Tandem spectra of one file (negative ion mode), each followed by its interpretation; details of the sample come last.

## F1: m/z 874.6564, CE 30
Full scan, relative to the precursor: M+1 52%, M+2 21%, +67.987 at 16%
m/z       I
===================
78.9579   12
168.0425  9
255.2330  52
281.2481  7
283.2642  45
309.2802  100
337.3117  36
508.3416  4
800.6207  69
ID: Fragments are those of a phosphatidylcholine. Mass fits PC 38:1, C46H90NO8P, as [M+CH3COO]-. Eluted at 6.6 min.
Assigned peaks: 168.0425 C4H11NO4P- | 255.2330 C16H31O2- | 281.2481 C18H33O2- | 283.2642 C18H35O2- | 309.2802 C20H37O2- | 337.3117 C22H41O2-

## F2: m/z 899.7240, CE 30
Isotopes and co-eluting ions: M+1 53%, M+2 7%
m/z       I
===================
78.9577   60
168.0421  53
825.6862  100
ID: Lipid SM 44:2;O2 (C49H97N2O6P, [M+CH3COO]-); chains and positions are not fixed. Confidence 1.00. Eluted at 7.2 min.
Assigned peaks: 168.0421 C4H11NO4P- | 825.6862 C48H94N2O6P- loss of C3H6O2

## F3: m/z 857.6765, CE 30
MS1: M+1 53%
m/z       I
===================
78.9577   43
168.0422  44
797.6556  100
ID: Lipid: SM 42:2;O2 (C47H93N2O6P, [M+HCOO]-). Sum composition; the individual chains are not resolved. Eluted at 6.6 min.
Assigned peaks: 168.0422 C4H11NO4P- | 797.6556 C46H90N2O6P- loss of C2H4O2

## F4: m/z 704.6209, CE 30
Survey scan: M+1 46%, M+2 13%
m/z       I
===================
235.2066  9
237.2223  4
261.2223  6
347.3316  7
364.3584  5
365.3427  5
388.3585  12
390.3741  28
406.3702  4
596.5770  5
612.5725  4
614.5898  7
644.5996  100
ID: Composition C44H82NO5-; not identified further. Likely class: Sphingolipids. Confidence 1.00. Eluted at 6.9 min.
Assigned peaks: 235.2066 C16H27O- | 261.2223 C18H29O- | 347.3316 C24H43O- | 364.3584 C24H46NO- | 365.3427 C24H45O2- | 388.3585 C26H46NO- | 390.3741 C26H48NO- | 596.5770 C41H74NO- | 612.5725 C41H74NO2- loss of C3H8O3 | 614.5898 C41H76NO2- loss of C3H6O3 | 644.5996 C42H78NO3- loss of C2H4O2

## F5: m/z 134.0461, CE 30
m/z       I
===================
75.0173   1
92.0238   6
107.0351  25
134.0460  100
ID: Composition C4H8NO4-; not identified further. Confidence 0.93. Eluted at 12.5 min.
Assigned peaks: 107.0351 C3H7O4- loss of HCN | 134.0460 C4H8NO4- precursor

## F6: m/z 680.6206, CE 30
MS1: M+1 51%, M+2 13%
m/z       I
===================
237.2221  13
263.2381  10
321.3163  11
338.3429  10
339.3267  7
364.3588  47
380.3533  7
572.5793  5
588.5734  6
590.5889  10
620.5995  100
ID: Composition C42H82NO5-; not identified further. Confidence 1.00. Eluted at 7.5 min.
Assigned peaks: 237.2221 C16H29O- | 263.2381 C18H31O- | 321.3163 C22H41O- | 338.3429 C22H44NO- | 339.3267 C22H43O2- | 364.3588 C24H46NO- | 380.3533 C24H46NO2- | 588.5734 C39H74NO2- loss of C3H8O3 | 590.5889 C39H76NO2- loss of C3H6O3 | 620.5995 C40H78NO3- loss of C2H4O2

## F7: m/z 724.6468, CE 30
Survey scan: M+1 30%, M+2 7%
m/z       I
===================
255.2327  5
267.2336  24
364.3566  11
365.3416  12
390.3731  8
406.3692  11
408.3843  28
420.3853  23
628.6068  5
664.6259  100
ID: Lipid Cer 42:1;O3 (C42H83NO4, [M+CH3COO]-), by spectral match. Sum composition; the individual chains are not resolved. Eluted at 7.1 min.
Assigned peaks: 255.2327 C16H31O2- | 267.2336 C17H31O2- | 365.3416 C24H45O2- | 390.3731 C26H48NO- | 406.3692 C26H48NO2- | 408.3843 C26H50NO2- | 420.3853 C27H50NO2- | 664.6259 C42H82NO4- loss of C2H4O2

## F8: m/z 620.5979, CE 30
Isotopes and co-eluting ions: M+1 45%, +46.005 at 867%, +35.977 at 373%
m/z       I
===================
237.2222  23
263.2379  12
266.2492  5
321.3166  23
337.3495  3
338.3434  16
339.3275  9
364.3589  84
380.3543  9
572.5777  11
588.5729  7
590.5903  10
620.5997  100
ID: Tentative: Cer 40:1;O2 (C40H79NO3, [M-H]-). Sum composition; the individual chains are not resolved. Co-elutes with F6, which gives this ion as a fragment: possibly formed in the source. Eluted at 7.5 min.
Assigned peaks: 237.2222 C16H29O- | 263.2379 C18H31O- | 321.3166 C22H41O- | 338.3434 C22H44NO- | 339.3275 C22H43O2- | 364.3589 C24H46NO- | 380.3543 C24H46NO2- | 572.5777 C39H74NO- loss of CH4O2 | 588.5729 C39H74NO2- loss of CH4O | 620.5997 C40H78NO3- precursor

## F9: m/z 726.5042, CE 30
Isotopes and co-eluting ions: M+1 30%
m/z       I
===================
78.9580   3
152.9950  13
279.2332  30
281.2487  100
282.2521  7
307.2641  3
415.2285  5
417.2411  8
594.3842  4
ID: Not annotated. Eluted at 9.2 min.

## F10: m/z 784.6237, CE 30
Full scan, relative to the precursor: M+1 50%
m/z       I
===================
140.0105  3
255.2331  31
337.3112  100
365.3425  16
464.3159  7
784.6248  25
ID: C45H87NO7P-; most likely C45H88NO7P as [M-H]-. No structure assigned. Likely class: Glycerophospholipids. Confidence 0.98. Eluted at 7.7 min.
Assigned peaks: 255.2331 C16H31O2- | 337.3112 C22H41O2- | 365.3425 C24H45O2- | 464.3159 C23H47NO6P- | 784.6248 C45H87NO7P- precursor

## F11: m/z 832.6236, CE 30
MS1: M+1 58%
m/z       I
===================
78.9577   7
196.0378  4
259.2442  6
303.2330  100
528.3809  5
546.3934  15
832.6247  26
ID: C49H87NO7P-; most likely C49H88NO7P as [M-H]-. No structure assigned. Confidence 0.99. Eluted at 7.1 min.
Assigned peaks: 303.2330 C20H31O2- | 528.3809 C29H55NO5P- | 546.3934 C29H57NO6P- | 832.6247 C49H87NO7P- precursor

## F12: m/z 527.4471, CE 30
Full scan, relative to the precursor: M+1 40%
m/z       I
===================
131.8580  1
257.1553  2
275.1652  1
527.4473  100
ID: C35H59O3-; most likely C35H60O3 as [M-H]-. No structure assigned. Confidence 0.94. Eluted at 6.9 min.
Assigned peaks: 257.1553 C17H21O2- | 275.1652 C17H23O3- | 527.4473 C35H59O3- precursor
Possible structures for C35H60O3 [M-H]- (probability): CCCCCCCCCCCCCCCCCCOC(=O)C=Cc1cc(C(C)(C)C)c(O)c(C(C)(C)C)c1, p=0.45 | CCCCCCCCCCCCCCCCCCOC(=O)C=Cc1cc(C(C)(C)C)cc(C(C)(C)C)c1O, p=0.08 | octadecyl 2-(3,5-ditert-butyl-2-hydroxyphenyl)prop-2-enoate, C=C(C(=O)OCCCCCCCCCCCCCCCCCC)c1cc(C(C)(C)C)cc(C(C)(C)C)c1O, p=0.04 | none of these, p=0.43

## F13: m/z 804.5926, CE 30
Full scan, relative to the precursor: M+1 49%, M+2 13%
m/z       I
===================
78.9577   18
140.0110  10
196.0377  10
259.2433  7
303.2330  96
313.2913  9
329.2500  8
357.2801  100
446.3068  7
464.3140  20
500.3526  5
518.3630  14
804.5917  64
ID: C47H83NO7P-; most likely C47H84NO7P as [M-H]-. No structure assigned. Confidence 0.99. Eluted at 6.5 min.
Assigned peaks: 140.0110 C2H7NO4P- | 196.0377 C5H11NO5P- | 259.2433 C19H31- | 303.2330 C20H31O2- | 357.2801 C24H37O2- | 464.3140 C23H47NO6P- | 804.5917 C47H83NO7P- precursor

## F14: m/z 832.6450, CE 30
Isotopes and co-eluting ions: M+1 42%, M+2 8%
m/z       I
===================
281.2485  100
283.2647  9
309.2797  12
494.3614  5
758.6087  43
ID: C46H91NO9P-; most likely C44H88NO7P as [M+CH3COO]-. No structure assigned. Likely class: Glycerophospholipids. Confidence 0.93. Eluted at 6.4 min.
Assigned peaks: 281.2485 C18H33O2- | 283.2647 C18H35O2- | 309.2797 C20H37O2- | 494.3614 C25H53NO6P- | 758.6087 C43H85NO7P- loss of C3H6O2

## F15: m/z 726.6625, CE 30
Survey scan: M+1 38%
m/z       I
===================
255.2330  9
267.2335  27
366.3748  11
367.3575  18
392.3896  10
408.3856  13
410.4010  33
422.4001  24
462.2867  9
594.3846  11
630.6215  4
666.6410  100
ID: C44H88NO6-; most likely C42H85NO4 as [M+CH3COO]-. No structure assigned. Likely class: Sphingolipids. Confidence 1.00. Eluted at 7.8 min.
Assigned peaks: 255.2330 C16H31O2- | 267.2335 C17H31O2- | 366.3748 C24H48NO- | 367.3575 C24H47O2- | 392.3896 C26H50NO- | 408.3856 C26H50NO2- | 410.4010 C26H52NO2- | 422.4001 C27H52NO2- | 666.6410 C42H84NO4- loss of C2H4O2

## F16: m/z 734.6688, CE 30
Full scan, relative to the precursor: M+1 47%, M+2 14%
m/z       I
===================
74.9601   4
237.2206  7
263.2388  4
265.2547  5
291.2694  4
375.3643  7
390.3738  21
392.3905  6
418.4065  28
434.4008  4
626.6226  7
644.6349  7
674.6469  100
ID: C46H88NO5-; most likely C44H85NO3 as [M+CH3COO]-. No structure assigned. Confidence 0.99. Eluted at 8.1 min.
Assigned peaks: 263.2388 C18H31O- | 390.3738 C26H48NO- | 392.3905 C26H50NO- | 418.4065 C28H52NO- | 626.6226 C43H80NO- | 644.6349 C43H82NO2- loss of C3H6O3 | 674.6469 C44H84NO3- loss of C2H4O2

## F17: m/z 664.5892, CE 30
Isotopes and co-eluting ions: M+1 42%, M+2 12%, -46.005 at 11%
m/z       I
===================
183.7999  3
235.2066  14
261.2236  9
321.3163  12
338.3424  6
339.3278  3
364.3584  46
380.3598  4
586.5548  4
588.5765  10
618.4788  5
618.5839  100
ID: Composition C41H78NO5-; not identified further. Confidence 1.00. Eluted at 6.9 min.
Assigned peaks: 235.2066 C16H27O- | 321.3163 C22H41O- | 338.3424 C22H44NO- | 364.3584 C24H46NO- | 618.5839 C40H76NO3- loss of CH2O2

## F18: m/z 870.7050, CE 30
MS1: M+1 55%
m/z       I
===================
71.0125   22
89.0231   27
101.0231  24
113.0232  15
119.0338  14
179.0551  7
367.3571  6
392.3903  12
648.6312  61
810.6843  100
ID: Lipid HexCer 42:1;O2 (C48H93NO8, [M+CH3COO]-); chains and positions are not fixed. Confidence 0.98. Eluted at 7.5 min.
Assigned peaks: 179.0551 C6H11O6- | 367.3571 C24H47O2- | 392.3903 C26H50NO- | 648.6312 C42H82NO3- | 810.6843 C48H92NO8- loss of C2H4O2

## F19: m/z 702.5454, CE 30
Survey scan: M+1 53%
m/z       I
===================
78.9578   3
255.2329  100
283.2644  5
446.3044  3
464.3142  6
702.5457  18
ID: Composition C39H77NO7P-; not identified further. Confidence 0.99. Eluted at 6.4 min.
Assigned peaks: 255.2329 C16H31O2- | 283.2644 C18H35O2- | 464.3142 C23H47NO6P- | 702.5457 C39H77NO7P- precursor

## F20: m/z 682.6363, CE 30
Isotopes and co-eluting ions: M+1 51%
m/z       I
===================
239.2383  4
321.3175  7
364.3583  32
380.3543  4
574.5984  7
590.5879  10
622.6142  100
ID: C42H84NO5-; most likely C40H81NO3 as [M+CH3COO]-. No structure assigned. Likely class: Sphingolipids. Confidence 1.00. Eluted at 7.7 min.
Assigned peaks: 364.3583 C24H46NO- | 590.5879 C39H76NO2- loss of C3H8O3 | 622.6142 C40H80NO3- loss of C2H4O2

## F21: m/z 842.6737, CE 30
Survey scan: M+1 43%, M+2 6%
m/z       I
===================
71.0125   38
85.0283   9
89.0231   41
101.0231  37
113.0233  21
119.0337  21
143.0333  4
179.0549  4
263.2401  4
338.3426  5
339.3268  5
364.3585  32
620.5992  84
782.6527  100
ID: C48H92NO10-; most likely C46H89NO8 as [M+CH3COO]-. No structure assigned. Likely class: Sphingolipids. Confidence 0.99. Eluted at 6.8 min.
Assigned peaks: 338.3426 C22H44NO- | 339.3268 C22H43O2- | 364.3585 C24H46NO- | 620.5992 C40H78NO3- | 782.6527 C46H88NO8- loss of C2H4O2

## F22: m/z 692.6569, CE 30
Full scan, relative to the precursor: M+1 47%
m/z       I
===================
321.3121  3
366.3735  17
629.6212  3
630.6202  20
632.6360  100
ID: Best ion formula, uncertain: C44H86NO4-. Confidence 0.58. Eluted at 8.2 min.
Assigned peaks: 366.3735 C24H48NO- | 630.6202 C42H80NO2- loss of C2H6O2 | 632.6360 C42H82NO2- loss of C2H4O2

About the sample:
Source: Homo sapiens
MS platform: Thermo Q Exactive HF hybrid Orbitrap
Treatment: fatty acid supplementation
Material: iPSC-derived cardiomyocytes
Mass range: lowmz
Genotype: HADHA mutant
Time: 12 days
Method: reversed phase C18, negative mode
Project: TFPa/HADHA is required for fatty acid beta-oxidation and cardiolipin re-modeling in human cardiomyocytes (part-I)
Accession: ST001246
